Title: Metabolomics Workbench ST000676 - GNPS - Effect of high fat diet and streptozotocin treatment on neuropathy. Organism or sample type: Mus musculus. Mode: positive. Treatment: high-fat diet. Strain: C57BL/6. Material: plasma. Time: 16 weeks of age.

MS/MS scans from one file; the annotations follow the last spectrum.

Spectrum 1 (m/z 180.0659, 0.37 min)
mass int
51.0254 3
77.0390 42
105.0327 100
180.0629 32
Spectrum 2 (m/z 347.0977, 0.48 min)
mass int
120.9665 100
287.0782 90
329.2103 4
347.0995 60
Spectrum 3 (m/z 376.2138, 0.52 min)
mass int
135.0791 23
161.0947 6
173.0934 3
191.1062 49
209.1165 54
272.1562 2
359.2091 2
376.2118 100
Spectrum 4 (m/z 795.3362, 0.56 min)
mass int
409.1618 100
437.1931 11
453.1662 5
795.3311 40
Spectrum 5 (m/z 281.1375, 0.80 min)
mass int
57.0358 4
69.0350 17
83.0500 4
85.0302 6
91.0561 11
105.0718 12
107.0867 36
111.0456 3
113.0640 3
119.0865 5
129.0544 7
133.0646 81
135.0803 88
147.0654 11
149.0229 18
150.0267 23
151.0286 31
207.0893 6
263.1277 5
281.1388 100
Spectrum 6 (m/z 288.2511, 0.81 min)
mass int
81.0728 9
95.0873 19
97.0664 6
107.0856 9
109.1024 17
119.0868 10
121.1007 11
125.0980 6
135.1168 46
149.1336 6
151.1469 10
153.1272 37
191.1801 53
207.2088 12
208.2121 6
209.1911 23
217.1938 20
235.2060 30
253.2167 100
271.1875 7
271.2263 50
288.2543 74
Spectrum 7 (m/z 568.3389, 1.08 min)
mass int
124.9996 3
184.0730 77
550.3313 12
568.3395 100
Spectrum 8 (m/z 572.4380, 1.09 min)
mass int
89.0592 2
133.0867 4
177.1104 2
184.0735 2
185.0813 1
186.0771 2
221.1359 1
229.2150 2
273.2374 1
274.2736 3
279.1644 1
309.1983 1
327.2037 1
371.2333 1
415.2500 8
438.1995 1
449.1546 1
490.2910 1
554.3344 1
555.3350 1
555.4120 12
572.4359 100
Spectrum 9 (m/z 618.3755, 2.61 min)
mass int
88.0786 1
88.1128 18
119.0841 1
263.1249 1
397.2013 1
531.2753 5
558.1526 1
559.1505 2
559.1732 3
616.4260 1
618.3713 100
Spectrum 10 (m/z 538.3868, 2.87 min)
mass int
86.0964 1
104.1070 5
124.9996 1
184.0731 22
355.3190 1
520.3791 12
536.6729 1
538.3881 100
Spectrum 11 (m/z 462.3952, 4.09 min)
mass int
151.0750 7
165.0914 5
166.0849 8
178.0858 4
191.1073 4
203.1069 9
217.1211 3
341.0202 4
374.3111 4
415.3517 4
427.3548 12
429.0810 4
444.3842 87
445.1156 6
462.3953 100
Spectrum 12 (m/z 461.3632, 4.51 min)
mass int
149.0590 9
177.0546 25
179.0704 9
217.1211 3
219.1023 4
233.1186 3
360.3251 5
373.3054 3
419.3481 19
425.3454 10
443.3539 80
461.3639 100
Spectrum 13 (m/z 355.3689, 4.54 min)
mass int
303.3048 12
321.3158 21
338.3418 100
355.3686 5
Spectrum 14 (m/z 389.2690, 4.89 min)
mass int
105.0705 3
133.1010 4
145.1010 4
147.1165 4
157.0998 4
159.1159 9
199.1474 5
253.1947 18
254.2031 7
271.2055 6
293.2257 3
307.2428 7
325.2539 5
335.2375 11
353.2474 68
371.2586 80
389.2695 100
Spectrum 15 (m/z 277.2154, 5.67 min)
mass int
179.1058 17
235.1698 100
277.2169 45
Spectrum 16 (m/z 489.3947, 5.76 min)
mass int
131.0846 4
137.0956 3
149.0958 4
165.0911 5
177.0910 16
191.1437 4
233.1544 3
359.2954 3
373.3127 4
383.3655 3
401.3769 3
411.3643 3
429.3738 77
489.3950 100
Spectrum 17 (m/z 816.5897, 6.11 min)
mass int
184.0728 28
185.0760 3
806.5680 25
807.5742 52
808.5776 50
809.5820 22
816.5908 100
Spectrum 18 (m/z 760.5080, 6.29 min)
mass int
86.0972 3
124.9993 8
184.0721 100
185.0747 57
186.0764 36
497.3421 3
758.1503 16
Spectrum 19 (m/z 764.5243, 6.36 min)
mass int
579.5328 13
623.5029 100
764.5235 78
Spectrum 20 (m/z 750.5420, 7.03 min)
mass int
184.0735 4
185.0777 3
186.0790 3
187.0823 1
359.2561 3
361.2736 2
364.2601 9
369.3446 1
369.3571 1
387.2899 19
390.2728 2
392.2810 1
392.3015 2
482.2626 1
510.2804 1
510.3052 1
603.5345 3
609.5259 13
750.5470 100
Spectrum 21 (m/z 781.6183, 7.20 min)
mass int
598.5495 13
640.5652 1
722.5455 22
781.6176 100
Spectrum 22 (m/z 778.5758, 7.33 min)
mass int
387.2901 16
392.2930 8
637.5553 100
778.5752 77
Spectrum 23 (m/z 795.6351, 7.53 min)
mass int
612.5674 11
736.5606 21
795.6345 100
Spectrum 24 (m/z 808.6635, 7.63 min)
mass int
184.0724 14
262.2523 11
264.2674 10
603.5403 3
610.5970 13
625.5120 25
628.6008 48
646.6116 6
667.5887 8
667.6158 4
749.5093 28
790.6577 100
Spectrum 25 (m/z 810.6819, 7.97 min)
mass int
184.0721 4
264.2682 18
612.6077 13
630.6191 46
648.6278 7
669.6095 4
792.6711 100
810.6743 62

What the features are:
1 (180.0659): Composition C9H10NO3+; not identified further. Confidence 1.00.
Peak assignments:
105.0327 = C7H5O+ (C2H5NO2 lost)
77.0390 = C6H5+
2 (347.0977): Unassigned.
3 (376.2138): Level 2: Bisphenol A (2,3-dihydroxypropyl) glycidyl ether | C21H26O5 | [M+NH4]+ | c1cc(C(C)(C)c2ccc(OCC3CO3)cc2)ccc1OCC(O)CO.
Peak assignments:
376.2118 = C21H30NO5+ (precursor)
209.1165 = C12H17O3+
191.1062 = C12H15O2+
4 (795.3362): Composition C44H52NaO12+; not identified further. Confidence 0.96.
Peak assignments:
795.3311 = C44H52NaO12+ (precursor)
453.1662 = C27H26NaO5+
5 (281.1375): Composition C15H21O5+; not identified further. Confidence 0.99.
Peak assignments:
281.1388 = C15H21O5+ (precursor)
263.1277 = C15H19O4+ (H2O lost)
149.0229 = C8H5O3+
147.0654 = C6H11O4+
135.0803 = C9H11O+
133.0646 = C9H9O+
129.0544 = C6H9O3+
119.0865 = C9H11+
83.0500 = C5H7O+
6 (288.2511): Composition C16H34NO3+; not identified further. Confidence 0.95.
Peak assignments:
288.2543 = C16H34NO3+ (precursor)
271.2263 = C16H31O3+ (NH3 lost)
253.2167 = C16H29O2+ (H2O + NH3 lost)
235.2060 = C16H27O+ (2 H2O + NH3 lost)
217.1938 = C16H25+ (H9NO3 lost)
209.1911 = C14H25O+ (C2H9NO2 lost)
191.1801 = C14H23+ (C2H11NO3 lost)
153.1272 = C10H17O+
151.1469 = C11H19+
135.1168 = C10H15+
121.1007 = C9H13+
107.0856 = C8H11+
7 (568.3389): LPC 22:6, C30H50NO7P, [M+H]+ (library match). Double-bond position and branching are not determined.
Peak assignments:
568.3395 = C30H51NO7P+ (precursor)
550.3313 = C30H49NO6P+ (H2O lost)
184.0730 = C5H15NO4P+
124.9996 = C2H6O4P+
8 (572.4380): Composition C28H62NO10+; not identified further. Confidence 0.98.
Peak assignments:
572.4359 = C28H62NO10+ (precursor)
555.4120 = C28H59O10+ (NH3 lost)
274.2736 = C16H36NO2+
229.2150 = C14H29O2+
186.0771 = C8H12NO4+
185.0813 = C9H13O4+
184.0735 = C9H12O4+•
133.0867 = C6H13O3+
89.0592 = C4H9O2+
9 (618.3755): Composition C29H58NNaO9P+; not identified further. This ion alone may not settle the call.
Peak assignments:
618.3713 = C29H58NNaO9P+ (precursor)
88.1128 = C5H14N+
10 (538.3868): LPC 19:0, C27H56NO7P, [M+H]+; lysophosphatidylcholine by its class-specific fragments. The spectrum gives chain length, not branching or attachment site.
Peak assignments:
538.3881 = C27H57NO7P+ (precursor)
520.3791 = C27H55NO6P+ (H2O lost)
355.3190 = C22H43O3+
184.0731 = C5H15NO4P+
124.9996 = C2H6O4P+
104.1070 = C5H14NO+
11 (462.3952): Ion formula probably C29H52NO3+.
Peak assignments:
462.3953 = C29H52NO3+ (precursor)
444.3842 = C29H50NO2+ (H2O lost)
427.3548 = C29H47O2+ (H2O + NH3 lost)
203.1069 = C13H15O2+
191.1073 = C12H15O2+
178.0858 = C10H12NO2+
165.0914 = C10H13O2+
151.0750 = C9H11O2+
12 (461.3632): Composition C29H49O4+; not identified further. Class: Prenol lipids. Confidence 0.99.
Peak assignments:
461.3639 = C29H49O4+ (precursor)
443.3539 = C29H47O3+ (H2O lost)
219.1023 = C13H15O3+
179.0704 = C10H11O3+
177.0546 = C10H9O3+
149.0590 = C9H9O2+
13 (355.3689): Ion formula probably C22H47N2O+. Confidence 0.81.
Peak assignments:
355.3686 = C22H47N2O+ (precursor)
338.3418 = C22H44NO+ (NH3 lost)
14 (389.2690): Composition C24H37O4+; not identified further. Class: Steroids and steroid derivatives.
Peak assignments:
389.2695 = C24H37O4+ (precursor)
371.2586 = C24H35O3+ (H2O lost)
353.2474 = C24H33O2+ (2 H2O lost)
335.2375 = C24H31O+ (3 H2O lost)
325.2539 = C23H33O+ (CH2O2 + H2O lost)
307.2428 = C23H31+ (CH6O4 lost)
271.2055 = C19H27O+
253.1947 = C19H25+
199.1474 = C15H19+
159.1159 = C12H15+
147.1165 = C11H15+
145.1010 = C11H13+
133.1010 = C10H13+
15 (277.2154): Ion C18H29O2+, likely [M+H]+ of C18H28O2; structure open. Confidence 0.97.
Peak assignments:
277.2169 = C18H29O2+ (precursor)
235.1698 = C15H23O2+ (C3H6 lost)
179.1058 = C11H15O2+ (C7H14 lost)
16 (489.3947): Composition C31H53O4+; not identified further. Confidence 0.98.
Peak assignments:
489.3950 = C31H53O4+ (precursor)
429.3738 = C29H49O2+ (C2H4O2 lost)
401.3769 = C28H49O+ (C3H4O3 lost)
233.1544 = C15H21O2+
191.1437 = C13H19O+
177.0910 = C11H13O2+
165.0911 = C10H13O2+
149.0958 = C10H13O+
131.0846 = C10H11+
17 (816.5897): Lipid: PC O-40:8 (C48H82NO7P, [M+H]+).
Peak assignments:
816.5908 = C48H83NO7P+ (precursor)
184.0728 = C5H15NO4P+
18 (760.5080): [M+H]+ of PS 34:2, C40H74NO10P. Confidence 0.93.
Peak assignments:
186.0764 = C8H12NO4+
184.0721 = C5H15NO4P+
124.9993 = C2H6O4P+
19 (764.5243): Composition C43H75NO8P+; not identified further. Class: Glycerophospholipids.
Peak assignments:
764.5235 = C43H75NO8P+ (precursor)
623.5029 = C41H67O4+
579.5328 = C37H71O4+
20 (750.5420): Composition C43H77NO7P+; not identified further. Class: Glycerophospholipids. Confidence 1.00.
Peak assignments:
750.5470 = C43H77NO7P+ (precursor)
609.5259 = C41H69O3+
603.5345 = C39H71O4+
392.2810 = C23H38NO4+
387.2899 = C25H39O3+
364.2601 = C18H39NO4P+
361.2736 = C23H37O3+
359.2561 = C23H35O3+
184.0735 = C5H15NO4P+
21 (781.6183): Ion C43H87N2NaO6P+, likely [M+Na]+ of C43H87N2O6P; structure open. Class: Sphingolipids.
Peak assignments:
781.6176 = C43H87N2NaO6P+ (precursor)
722.5455 = C40H78NNaO6P+ (C3H9N lost)
22 (778.5758): Composition C45H81NO7P+; not identified further. Class: Glycerophospholipids.
Peak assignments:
778.5752 = C45H81NO7P+ (precursor)
637.5553 = C43H73O3+
387.2901 = C25H39O3+
23 (795.6351): Ion C44H89N2NaO6P+, likely [M+Na]+ of C44H89N2O6P; structure open. Class: Sphingolipids.
Peak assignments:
795.6345 = C44H89N2NaO6P+ (precursor)
736.5606 = C41H80NNaO6P+ (C3H9N lost)
24 (808.6635): Ion C48H90NO8+, likely [M+H]+ of C48H89NO8; structure open. Class: Sphingolipids. Confidence 0.98.
Peak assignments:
790.6577 = C48H88NO7+ (H2O lost)
667.5887 = C41H79O6+
646.6116 = C42H80NO3+
628.6008 = C42H78NO2+
264.2674 = C18H34N+
262.2523 = C18H32N+
184.0724 = C9H12O4+•
25 (810.6819): C48H91NO8, [M+H]+: HexCer 18:1;O2/24:1 or an isomer (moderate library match).
Peak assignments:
810.6743 = C48H92NO8+ (precursor)
792.6711 = C48H90NO7+ (H2O lost)
630.6191 = C42H80NO2+
612.6077 = C42H78NO+
264.2682 = C18H34N+
